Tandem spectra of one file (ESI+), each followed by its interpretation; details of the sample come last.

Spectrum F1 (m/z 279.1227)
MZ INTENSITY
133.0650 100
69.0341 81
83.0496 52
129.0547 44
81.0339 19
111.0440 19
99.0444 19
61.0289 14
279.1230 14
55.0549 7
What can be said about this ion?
Composition C15H19O5+; not identified further. (p = 1.00). Retention time: 5.1 min.
Peak formulas, by exact mass: 55.0549 C4H7+ | 61.0289 C2H5O2+ | 69.0341 C4H5O+ | 81.0339 C5H5O+ (C10H14O4 lost) | 83.0496 C5H7O+ (C10H12O4 lost) | 99.0444 C5H7O2+ (C10H12O3 lost) | 111.0440 C6H7O2+ (C9H12O3 lost) | 129.0547 C6H9O3+ (C9H10O2 lost) | 133.0650 C9H9O+ (C6H10O4 lost) | 279.1230 C15H19O5+ (precursor)

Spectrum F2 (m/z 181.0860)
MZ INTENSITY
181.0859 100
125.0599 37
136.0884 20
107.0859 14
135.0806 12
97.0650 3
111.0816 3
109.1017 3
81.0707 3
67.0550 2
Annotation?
Composition C10H13O3+; not identified further. (p = 1.00). Retention time: 5.1 min.
Peak formulas, by exact mass: 67.0550 C5H7+ (C5H6O3 lost) | 81.0707 C6H9+ (C4H4O3 lost) | 97.0650 C6H9O+ (C4H4O2 lost) | 107.0859 C8H11+ (C2H2O3 lost) | 109.1017 C8H13+ (C2O3 lost) | 111.0816 C7H11O+ (C3H2O2 lost) | 125.0599 C7H9O2+ (C3H4O lost) | 135.0806 C9H11O+ (CH2O2 lost) | 136.0884 C9H12O+• | 181.0859 C10H13O3+ (precursor)

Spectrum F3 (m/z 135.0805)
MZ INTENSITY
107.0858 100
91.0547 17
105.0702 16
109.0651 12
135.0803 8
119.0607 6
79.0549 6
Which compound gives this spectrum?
Composition C9H11O+; not identified further. Likely class: Benzene and substituted derivatives. (p = 1.00). Retention time: 5.2 min.
Peak formulas, by exact mass: 79.0549 C6H7+ (C3H4O lost) | 91.0547 C7H7+ (C2H4O lost) | 105.0702 C8H9+ (CH2O lost) | 107.0858 C8H11+ (CO lost) | 109.0651 C7H9O+ (C2H2 lost) | 135.0803 C9H11O+ (precursor)

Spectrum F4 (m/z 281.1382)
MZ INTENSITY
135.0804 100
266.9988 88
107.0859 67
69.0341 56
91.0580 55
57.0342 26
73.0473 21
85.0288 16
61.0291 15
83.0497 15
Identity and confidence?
Composition C15H21O5+; not identified further. (p = 0.99). Retention time: 5.2 min.
Peak formulas, by exact mass: 57.0342 C3H5O+ | 61.0291 C2H5O2+ | 69.0341 C4H5O+ | 83.0497 C5H7O+ (C10H14O4 lost) | 85.0288 C4H5O2+ (C11H16O3 lost) | 107.0859 C8H11+ (C7H10O5 lost) | 135.0804 C9H11O+ (C6H10O4 lost)
Structure candidates, most likely first: 8% Cc1ccc(C2OC(CO)C(O)C(C(O)CO)O2)cc1C as [M+H-H2O]+ | 4% Cc1ccc(C2OCC3OCC(O)C(O)C3O2)cc1C as [M+H]+ (in silico) | 88% other

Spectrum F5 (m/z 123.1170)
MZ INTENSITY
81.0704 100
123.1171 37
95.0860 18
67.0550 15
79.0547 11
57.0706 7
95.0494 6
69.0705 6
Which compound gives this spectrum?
Composition C9H15+; not identified further. (p = 1.00). Retention time: 5.2 min.
Peak formulas, by exact mass: 57.0706 C4H9+ (C5H6 lost) | 67.0550 C5H7+ (C4H8 lost) | 69.0705 C5H9+ (C4H6 lost) | 79.0547 C6H7+ (C3H8 lost) | 81.0704 C6H9+ (C3H6 lost) | 95.0860 C7H11+ (C2H4 lost) | 123.1171 C9H15+ (precursor)

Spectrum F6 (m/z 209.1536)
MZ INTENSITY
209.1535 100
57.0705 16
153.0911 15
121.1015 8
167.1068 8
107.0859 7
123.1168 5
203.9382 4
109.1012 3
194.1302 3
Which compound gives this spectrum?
Composition C13H21O2+; not identified further. (p = 0.99). Retention time: 5.3 min.
Peak formulas, by exact mass: 57.0705 C4H9+ (C9H12O2 lost) | 107.0859 C8H11+ (C5H10O2 lost) | 109.1012 C8H13+ (C5H8O2 lost) | 121.1015 C9H13+ (C4H8O2 lost) | 123.1168 C9H15+ (C4H6O2 lost) | 153.0911 C9H13O2+ (C4H8 lost) | 167.1068 C10H15O2+ (C3H6 lost) | 194.1302 C12H18O2+• | 209.1535 C13H21O2+ (precursor)

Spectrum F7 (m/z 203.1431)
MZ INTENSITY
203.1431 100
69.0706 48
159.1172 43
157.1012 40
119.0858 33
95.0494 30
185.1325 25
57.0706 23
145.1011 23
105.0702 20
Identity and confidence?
Composition C14H19O+; not identified further. (p = 1.00). Retention time: 5.3 min.
Peak formulas, by exact mass: 57.0706 C4H9+ (C10H10O lost) | 69.0706 C5H9+ (C9H10O lost) | 95.0494 C6H7O+ (C8H12 lost) | 105.0702 C8H9+ (C6H10O lost) | 119.0858 C9H11+ (C5H8O lost) | 145.1011 C11H13+ (C3H6O lost) | 157.1012 C12H13+ (C2H6O lost) | 159.1172 C12H15+ (C2H4O lost) | 185.1325 C14H17+ (H2O lost) | 203.1431 C14H19O+ (precursor)

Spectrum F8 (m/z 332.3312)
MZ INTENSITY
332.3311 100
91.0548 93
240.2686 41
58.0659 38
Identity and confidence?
Benzyl-dimethyl-tetradecylammonium, CCCCCCCCCCCCCC[N+](C)(C)Cc1ccccc1 or a close isomer (C23H42N, [M]+). (p = 0.97). Retention time: 5.4 min.
Peak formulas, by exact mass: 58.0659 C3H8N+ | 91.0548 C7H7+ | 240.2686 C16H34N+ (C7H8 lost) | 332.3311 C23H42N+ (precursor)
Structure candidates for C23H42N [M]+, most likely first: 97% Benzyl-dimethyl-tetradecylammonium, CCCCCCCCCCCCCC[N+](C)(C)Cc1ccccc1 | 3% other

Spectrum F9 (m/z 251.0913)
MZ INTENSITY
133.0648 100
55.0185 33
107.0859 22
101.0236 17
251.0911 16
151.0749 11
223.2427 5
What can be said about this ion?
Composition C13H15O5+; not identified further. (p = 0.97). Retention time: 5.5 min.
Peak formulas, by exact mass: 55.0185 C3H3O+ (C10H12O4 lost) | 101.0236 C4H5O3+ (C9H10O2 lost) | 107.0859 C8H11+ (C5H4O5 lost) | 133.0648 C9H9O+ (C4H6O4 lost) | 151.0749 C9H11O2+ (C4H4O3 lost) | 251.0911 C13H15O5+ (precursor)

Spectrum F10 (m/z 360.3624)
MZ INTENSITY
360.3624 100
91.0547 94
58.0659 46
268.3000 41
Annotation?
Cetalkonium, CCCCCCCCCCCCCCCC[N+](C)(C)Cc1ccccc1 or a close isomer (C25H46N, [M]+). Likely class: Benzene and substituted derivatives. (p = 0.97). Retention time: 5.6 min.
Peak formulas, by exact mass: 58.0659 C3H8N+ | 91.0547 C7H7+ | 268.3000 C18H38N+ (C7H8 lost) | 360.3624 C25H46N+ (precursor)
Structure candidates for C25H46N [M]+, most likely first: 97% Cetalkonium, CCCCCCCCCCCCCCCC[N+](C)(C)Cc1ccccc1 | 3% other

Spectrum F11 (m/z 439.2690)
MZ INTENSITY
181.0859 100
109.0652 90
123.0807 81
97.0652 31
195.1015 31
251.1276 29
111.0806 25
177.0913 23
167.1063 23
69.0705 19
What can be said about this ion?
Composition C24H39O7+; not identified further. (p = 1.00). Retention time: 5.7 min.
Peak formulas, by exact mass: 69.0705 C5H9+ | 97.0652 C6H9O+ | 109.0652 C7H9O+ | 111.0806 C7H11O+ | 123.0807 C8H11O+ | 167.1063 C10H15O2+ | 177.0913 C11H13O2+ | 181.0859 C10H13O3+ | 195.1015 C11H15O3+ | 251.1276 C14H19O4+ (C10H20O3 lost)

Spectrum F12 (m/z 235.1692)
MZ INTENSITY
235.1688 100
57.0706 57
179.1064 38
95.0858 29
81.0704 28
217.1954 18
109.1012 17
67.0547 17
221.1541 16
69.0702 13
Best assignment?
Ion C15H23O2+, likely [M+H]+ of C15H22O2; structure open. (p = 0.96). Retention time: 5.8 min.
Peak formulas, by exact mass: 57.0706 C4H9+ (C11H14O2 lost) | 67.0547 C5H7+ (C10H16O2 lost) | 69.0702 C5H9+ (C10H14O2 lost) | 81.0704 C6H9+ (C9H14O2 lost) | 95.0858 C7H11+ (C8H12O2 lost) | 109.1012 C8H13+ (C7H10O2 lost) | 179.1064 C11H15O2+ (C4H8 lost) | 221.1541 C14H21O2+ (CH2 lost) | 235.1688 C15H23O2+ (precursor)
Structure candidates for C15H22O2 [M+H]+, most likely first: 22% 3,5-Ditert-butyl-4-hydroxybenzaldehyde, CC(C)(C)c1cc(C=O)cc(C(C)(C)C)c1O | 13% 3,5-Di-tert-butylsalicylaldehyde, CC(C)(C)c1cc(C=O)c(O)c(C(C)(C)C)c1 | 4% 3,5-Di-tert-butylbenzoic acid, CC(C)(C)c1cc(C(=O)O)cc(C(C)(C)C)c1 | 61% other

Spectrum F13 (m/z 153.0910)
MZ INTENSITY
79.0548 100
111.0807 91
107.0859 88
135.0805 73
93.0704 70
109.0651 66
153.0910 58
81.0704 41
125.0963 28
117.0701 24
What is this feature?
Composition C9H13O2+; not identified further. (p = 1.00). Retention time: 5.9 min.
Peak formulas, by exact mass: 79.0548 C6H7+ (C3H6O2 lost) | 81.0704 C6H9+ (C3H4O2 lost) | 93.0704 C7H9+ (C2H4O2 lost) | 107.0859 C8H11+ (CH2O2 lost) | 109.0651 C7H9O+ (C2H4O lost) | 111.0807 C7H11O+ (C2H2O lost) | 117.0701 C9H9+ (2 H2O lost) | 125.0963 C8H13O+ (CO lost) | 135.0805 C9H11O+ (H2O lost) | 153.0910 C9H13O2+ (precursor)

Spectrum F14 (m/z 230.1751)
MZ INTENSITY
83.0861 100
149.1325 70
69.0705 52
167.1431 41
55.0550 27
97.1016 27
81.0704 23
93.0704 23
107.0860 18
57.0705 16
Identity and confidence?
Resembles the [M+H]+ spectrum of Dodecanedioic acid (O=C(O)CCCCCCCCCCC(=O)O, m/z 231.1591); the precursor differs by +HN -O. So [M+H]+ of C12H23NO3. Most simply O replaced by NH (such as acid to amide), position undetermined. The link is tentative. Retention time: 5.9 min.
Peak formulas, by exact mass: 55.0550 C4H7+ (C8H17NO3 lost) | 57.0705 C4H9+ (C8H15NO3 lost) | 69.0705 C5H9+ (C7H15NO3 lost) | 81.0704 C6H9+ (C6H15NO3 lost) | 83.0861 C6H11+ (C6H13NO3 lost) | 93.0704 C7H9+ (C5H15NO3 lost) | 97.1016 C7H13+ (C5H11NO3 lost) | 107.0860 C8H11+ (C4H13NO3 lost) | 149.1325 C11H17+ (CH7NO3 lost) | 167.1431 C11H19O+ (CH5NO2 lost)

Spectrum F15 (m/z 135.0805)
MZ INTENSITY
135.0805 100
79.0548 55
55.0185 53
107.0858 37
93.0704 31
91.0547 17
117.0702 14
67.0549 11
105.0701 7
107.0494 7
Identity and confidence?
Composition C9H11O+; not identified further. (p = 0.99) Co-elutes with F13, which gives this ion as a fragment: possibly formed in the source. Retention time: 5.9 min.
Peak formulas, by exact mass: 55.0185 C3H3O+ (C6H8 lost) | 67.0549 C5H7+ (C4H4O lost) | 79.0548 C6H7+ (C3H4O lost) | 91.0547 C7H7+ (C2H4O lost) | 93.0704 C7H9+ (C2H2O lost) | 105.0701 C8H9+ (CH2O lost) | 107.0494 C7H7O+ (C2H4 lost) | 107.0858 C8H11+ (CO lost) | 117.0702 C9H9+ (H2O lost) | 135.0805 C9H11O+ (precursor)

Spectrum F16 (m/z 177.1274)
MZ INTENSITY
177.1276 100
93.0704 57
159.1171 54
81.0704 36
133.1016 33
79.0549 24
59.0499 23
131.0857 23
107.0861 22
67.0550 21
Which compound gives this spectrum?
Composition C12H17O+; not identified further. (p = 1.00). Retention time: 5.9 min.
Peak formulas, by exact mass: 59.0499 C3H7O+ (C9H10 lost) | 67.0550 C5H7+ (C7H10O lost) | 79.0549 C6H7+ (C6H10O lost) | 81.0704 C6H9+ (C6H8O lost) | 93.0704 C7H9+ (C5H8O lost) | 107.0861 C8H11+ (C4H6O lost) | 131.0857 C10H11+ (C2H6O lost) | 133.1016 C10H13+ (C2H4O lost) | 159.1171 C12H15+ (H2O lost) | 177.1276 C12H17O+ (precursor)

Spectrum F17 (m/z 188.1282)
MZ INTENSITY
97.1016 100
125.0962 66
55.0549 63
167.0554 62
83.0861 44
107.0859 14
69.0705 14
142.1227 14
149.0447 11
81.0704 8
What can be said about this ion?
Ion C9H18NO3+, likely [M+H]+ of C9H17NO3; structure open. (p = 0.91). Retention time: 5.9 min.
Peak formulas, by exact mass: 55.0549 C4H7+ (C5H11NO3 lost) | 69.0705 C5H9+ (C4H9NO3 lost) | 81.0704 C6H9+ (C3H9NO3 lost) | 83.0861 C6H11+ (C3H7NO3 lost) | 97.1016 C7H13+ (C2H5NO3 lost) | 107.0859 C8H11+ (CH7NO3 lost) | 125.0962 C8H13O+ (CH5NO2 lost) | 142.1227 C8H16NO+ (CH2O2 lost)

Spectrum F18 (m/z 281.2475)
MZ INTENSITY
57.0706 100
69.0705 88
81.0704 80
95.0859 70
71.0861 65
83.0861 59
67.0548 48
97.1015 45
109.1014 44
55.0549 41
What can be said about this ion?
Composition C18H33O2+; not identified further. (p = 1.00). Retention time: 6.0 min.
Peak formulas, by exact mass: 55.0549 C4H7+ | 57.0706 C4H9+ | 67.0548 C5H7+ | 69.0705 C5H9+ | 71.0861 C5H11+ | 81.0704 C6H9+ | 83.0861 C6H11+ (C12H22O2 lost) | 95.0859 C7H11+ (C11H22O2 lost) | 97.1015 C7H13+ (C11H20O2 lost) | 109.1014 C8H13+ (C10H20O2 lost)
Structure candidates for C18H34O3 [M+H-H2O]+, most likely first: 30% 10-Oxooctadecanoic acid, CCCCCCCCC(=O)CCCCCCCCC(=O)O | 3% FA 18:1+1O, CCCCCCCCC1OC1CCCCCCCC(=O)O | 67% other

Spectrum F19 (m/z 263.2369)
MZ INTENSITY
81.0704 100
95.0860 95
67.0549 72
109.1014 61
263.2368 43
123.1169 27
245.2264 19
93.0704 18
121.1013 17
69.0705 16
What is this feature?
Composition C18H31O+; not identified further. Likely class: Fatty Acyls. (p = 1.00). Retention time: 6.0 min.
Peak formulas, by exact mass: 67.0549 C5H7+ (C13H24O lost) | 69.0705 C5H9+ (C13H22O lost) | 81.0704 C6H9+ (C12H22O lost) | 93.0704 C7H9+ (C11H22O lost) | 95.0860 C7H11+ (C11H20O lost) | 109.1014 C8H13+ (C10H18O lost) | 121.1013 C9H13+ (C9H18O lost) | 123.1169 C9H15+ (C9H16O lost) | 245.2264 C18H29+ (H2O lost) | 263.2368 C18H31O+ (precursor)

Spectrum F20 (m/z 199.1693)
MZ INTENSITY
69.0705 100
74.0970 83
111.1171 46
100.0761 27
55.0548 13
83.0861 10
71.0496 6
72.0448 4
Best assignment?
Ion C12H23O2+, likely [M+H]+ of C12H22O2; structure open. (p = 0.96). Retention time: 6.0 min.
Peak formulas, by exact mass: 55.0548 C4H7+ (C8H16O2 lost) | 69.0705 C5H9+ (C7H14O2 lost) | 71.0496 C4H7O+ (C8H16O lost) | 83.0861 C6H11+ (C6H12O2 lost) | 111.1171 C8H15+ (C4H8O2 lost)

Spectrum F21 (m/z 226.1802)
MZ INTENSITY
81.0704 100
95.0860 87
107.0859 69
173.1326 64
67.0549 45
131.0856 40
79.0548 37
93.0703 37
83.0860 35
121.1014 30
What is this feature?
Composition C13H24NO2+; not identified further. (p = 1.00). Retention time: 6.2 min.
Peak formulas, by exact mass: 67.0549 C5H7+ (C8H17NO2 lost) | 79.0548 C6H7+ (C7H17NO2 lost) | 81.0704 C6H9+ (C7H15NO2 lost) | 83.0860 C6H11+ (C7H13NO2 lost) | 93.0703 C7H9+ (C6H15NO2 lost) | 95.0860 C7H11+ (C6H13NO2 lost) | 107.0859 C8H11+ (C5H13NO2 lost) | 121.1014 C9H13+ (C4H11NO2 lost) | 131.0856 C10H11+ (C3H13NO2 lost) | 173.1326 C13H17+ (2 H2O + NH3 lost)

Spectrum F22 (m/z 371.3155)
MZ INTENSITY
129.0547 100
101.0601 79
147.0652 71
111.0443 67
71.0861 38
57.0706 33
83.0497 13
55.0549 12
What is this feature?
Level 2: Di(2-ethylhexyl) adipate | C22H42O4 | [M+H]+ | C(OC(=O)CCCCC(=O)OCC(CC)CCCC)C(CC)CCCC. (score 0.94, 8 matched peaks). Retention time: 6.5 min.
Peak formulas, by exact mass: 55.0549 C4H7+ | 57.0706 C4H9+ | 71.0861 C5H11+ | 83.0497 C5H7O+ | 101.0601 C5H9O2+ | 111.0443 C6H7O2+ | 129.0547 C6H9O3+ | 147.0652 C6H11O4+

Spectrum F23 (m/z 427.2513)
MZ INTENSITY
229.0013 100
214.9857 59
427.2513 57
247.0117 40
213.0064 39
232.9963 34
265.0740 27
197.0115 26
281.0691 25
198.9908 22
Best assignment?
Unassigned. Retention time: 6.6 min.

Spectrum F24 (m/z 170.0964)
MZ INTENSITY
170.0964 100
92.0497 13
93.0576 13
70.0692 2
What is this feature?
Composition C12H12N+; not identified further. (p = 1.00). Retention time: 6.6 min.
Peak formulas, by exact mass: 92.0497 C6H6N+ (C6H6 lost) | 93.0576 C6H7N+• | 170.0964 C12H12N+ (precursor)

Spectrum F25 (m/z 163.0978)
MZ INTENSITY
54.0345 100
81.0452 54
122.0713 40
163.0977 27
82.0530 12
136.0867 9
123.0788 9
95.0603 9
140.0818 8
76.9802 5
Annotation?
Composition C8H11N4+; not identified further. (p = 1.00). Retention time: 7.1 min.
Peak formulas, by exact mass: 54.0345 C3H4N+ (C5H7N3 lost) | 81.0452 C4H5N2+ (C4H6N2 lost) | 95.0603 C5H7N2+ (C3H4N2 lost) | 122.0713 C6H8N3+ (C2H3N lost) | 136.0867 C7H10N3+ (HCN lost) | 163.0977 C8H11N4+ (precursor)

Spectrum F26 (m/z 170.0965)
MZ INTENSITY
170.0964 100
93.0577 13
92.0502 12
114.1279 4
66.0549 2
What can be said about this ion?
Composition C12H12N+; not identified further. Likely class: Benzene and substituted derivatives. (p = 1.00). Retention time: 7.5 min.
Peak formulas, by exact mass: 92.0502 C6H6N+ (C6H6 lost) | 93.0577 C6H7N+• | 170.0964 C12H12N+ (precursor)

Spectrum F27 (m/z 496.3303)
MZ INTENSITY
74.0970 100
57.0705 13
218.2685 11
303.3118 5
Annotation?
Unassigned. Retention time: 8.0 min.

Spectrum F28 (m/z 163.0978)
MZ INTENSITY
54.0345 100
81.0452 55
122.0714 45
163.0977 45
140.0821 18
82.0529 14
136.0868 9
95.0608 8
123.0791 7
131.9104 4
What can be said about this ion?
Composition C8H11N4+; not identified further. (p = 1.00). Retention time: 8.0 min.
Peak formulas, by exact mass: 54.0345 C3H4N+ (C5H7N3 lost) | 81.0452 C4H5N2+ (C4H6N2 lost) | 95.0608 C5H7N2+ (C3H4N2 lost) | 122.0714 C6H8N3+ (C2H3N lost) | 136.0868 C7H10N3+ (HCN lost) | 163.0977 C8H11N4+ (precursor)

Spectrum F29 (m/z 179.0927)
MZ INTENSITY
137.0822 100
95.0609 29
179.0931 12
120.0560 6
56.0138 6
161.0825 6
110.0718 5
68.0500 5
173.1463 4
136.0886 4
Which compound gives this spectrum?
Composition C8H11N4O+; not identified further. (p = 1.00). Retention time: 8.0 min.
Peak formulas, by exact mass: 56.0138 C2H2NO+ (C6H9N3 lost) | 68.0500 C4H6N+ (C4H5N3O lost) | 95.0609 C5H7N2+ (C3H4N2O lost) | 110.0718 C5H8N3+ (C3H3NO lost) | 120.0560 C6H6N3+ (C2H5NO lost) | 137.0822 C6H9N4+ (C2H2O lost) | 161.0825 C8H9N4+ (H2O lost) | 179.0931 C8H11N4O+ (precursor)

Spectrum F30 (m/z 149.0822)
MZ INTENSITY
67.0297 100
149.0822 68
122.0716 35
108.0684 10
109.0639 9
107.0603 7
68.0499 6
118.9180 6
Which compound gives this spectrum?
Composition C7H9N4+; not identified further. (p = 1.00). Retention time: 8.0 min.
Peak formulas, by exact mass: 67.0297 C3H3N2+ (C4H6N2 lost) | 68.0499 C4H6N+ (C3H3N3 lost) | 107.0603 C6H7N2+ (CH2N2 lost) | 122.0716 C6H8N3+ (HCN lost) | 149.0822 C7H9N4+ (precursor)

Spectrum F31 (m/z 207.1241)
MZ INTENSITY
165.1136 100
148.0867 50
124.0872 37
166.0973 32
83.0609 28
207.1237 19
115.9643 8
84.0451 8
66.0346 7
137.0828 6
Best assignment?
Composition C10H15N4O+; not identified further. (p = 1.00). Retention time: 8.1 min.
Peak formulas, by exact mass: 66.0346 C4H4N+ (C6H11N3O lost) | 83.0609 C4H7N2+ (C6H8N2O lost) | 84.0451 C4H6NO+ (C6H9N3 lost) | 124.0872 C6H10N3+ (C4H5NO lost) | 137.0828 C6H9N4+ (C4H6O lost) | 148.0867 C8H10N3+ (C2H5NO lost) | 165.1136 C8H13N4+ (C2H2O lost) | 166.0973 C8H12N3O+ (C2H3N lost) | 207.1237 C10H15N4O+ (precursor)

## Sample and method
Listed for the study as a whole: Botrytis cinerea, Bacillus subtilis
MS platform: Q Exactive HF
Method: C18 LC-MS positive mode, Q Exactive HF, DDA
Study: Botrytis-Bacillus - Interaction
Keywords: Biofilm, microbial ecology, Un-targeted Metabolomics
